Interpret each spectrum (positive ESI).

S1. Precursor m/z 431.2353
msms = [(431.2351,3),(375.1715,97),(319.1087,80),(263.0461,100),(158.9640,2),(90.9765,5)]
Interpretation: No confident match or formula. tR 5.9 min.

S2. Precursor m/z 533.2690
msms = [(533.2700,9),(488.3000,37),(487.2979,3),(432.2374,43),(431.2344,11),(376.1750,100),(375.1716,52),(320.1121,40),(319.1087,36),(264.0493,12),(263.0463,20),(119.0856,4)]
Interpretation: Not annotated. tR 6.1 min.

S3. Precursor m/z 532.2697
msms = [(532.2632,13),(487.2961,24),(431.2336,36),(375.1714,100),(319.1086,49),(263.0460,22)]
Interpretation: Unassigned. tR 5.9 min.

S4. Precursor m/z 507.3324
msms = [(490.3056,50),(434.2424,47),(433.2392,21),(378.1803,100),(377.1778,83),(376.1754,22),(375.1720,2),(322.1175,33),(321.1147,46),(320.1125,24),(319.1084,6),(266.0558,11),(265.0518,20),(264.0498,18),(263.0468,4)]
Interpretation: No annotation. tR 5.9 min.

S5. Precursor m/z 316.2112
msms = [(316.2112,30,"C16H30NO5+ precursor"),(255.1582,3),(216.1232,4),(133.0494,4,"C5H9O4+"),(128.1067,4),(123.1166,100,"C9H15+"),(115.0388,24,"C5H7O3+"),(102.0911,16,"C5H12NO+"),(101.0231,2),(95.0854,6,"C7H11+"),(81.0699,37,"C6H9+")]
Interpretation: Likely formula C16H29NO5 ([M+H]+, ion C16H30NO5+). tR 2.5 min.
Possible structures for C16H29NO5 [M+H]+ (probability): COC(=O)CCC(=O)OC1CC(C)(C)N(CCO)C(C)(C)C1 (in silico): 0.16; COC(=O)CCC(=O)OCCN1C(C)(C)CC(O)CC1(C)C: 0.06; not listed: 0.78

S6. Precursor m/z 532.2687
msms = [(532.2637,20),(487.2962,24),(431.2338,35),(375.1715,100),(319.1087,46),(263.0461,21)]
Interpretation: No annotation. tR 6.3 min.

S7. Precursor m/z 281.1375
msms = [(263.1610,3),(189.8953,3),(147.0652,3),(135.0802,100,"C9H11O+"),(129.0544,22,"C6H9O3+"),(126.0952,3),(119.0851,11,"C9H11+"),(111.0438,17,"C6H7O2+"),(107.0854,79,"C8H11+"),(105.0699,4,"C8H9+"),(87.0439,7,"C4H7O2+"),(85.0283,27,"C4H5O2+"),(83.0490,30,"C5H7O+"),(82.9449,7),(81.0699,5,"C6H9+"),(81.0336,7,"C5H5O+"),(79.0446,3)]
Interpretation: Composition C15H21O5+; not identified further. tR 2.9 min.
Possible structures for C15H22O6 [M+H-H2O]+ (probability): Cc1ccc(C2OC(CO)C(O)C(C(O)CO)O2)cc1C: 0.09; Cc1ccc(C2OCC(O)C(C(O)C(O)CO)O2)c(C)c1: 0.05; not listed: 0.86

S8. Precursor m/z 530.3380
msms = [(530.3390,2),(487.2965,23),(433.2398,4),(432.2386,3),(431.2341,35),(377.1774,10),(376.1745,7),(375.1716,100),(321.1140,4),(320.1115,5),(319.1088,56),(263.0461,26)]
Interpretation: Unassigned. tR 5.8 min.

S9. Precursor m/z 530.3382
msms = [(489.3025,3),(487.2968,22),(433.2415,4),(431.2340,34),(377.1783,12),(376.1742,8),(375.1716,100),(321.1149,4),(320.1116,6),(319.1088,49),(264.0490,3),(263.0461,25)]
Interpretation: Unassigned. tR 6.1 min.

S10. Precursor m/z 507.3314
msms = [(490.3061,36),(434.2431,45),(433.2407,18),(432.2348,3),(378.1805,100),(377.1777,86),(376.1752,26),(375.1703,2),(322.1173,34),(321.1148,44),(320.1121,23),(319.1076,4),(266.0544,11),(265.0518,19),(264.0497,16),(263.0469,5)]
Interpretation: Not annotated. tR 5.8 min.

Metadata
Sample origin: Homo sapiens
Mass spectrometer: Q Exactive
Study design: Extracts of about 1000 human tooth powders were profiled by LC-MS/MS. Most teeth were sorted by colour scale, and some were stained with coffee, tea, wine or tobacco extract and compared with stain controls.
Material: tooth powder
Clinical group: no disease reported
Extract: methanol-water (1:1)
Method: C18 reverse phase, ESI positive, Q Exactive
Title: phase2 1000 teeth
Tags: Teeth, Stains
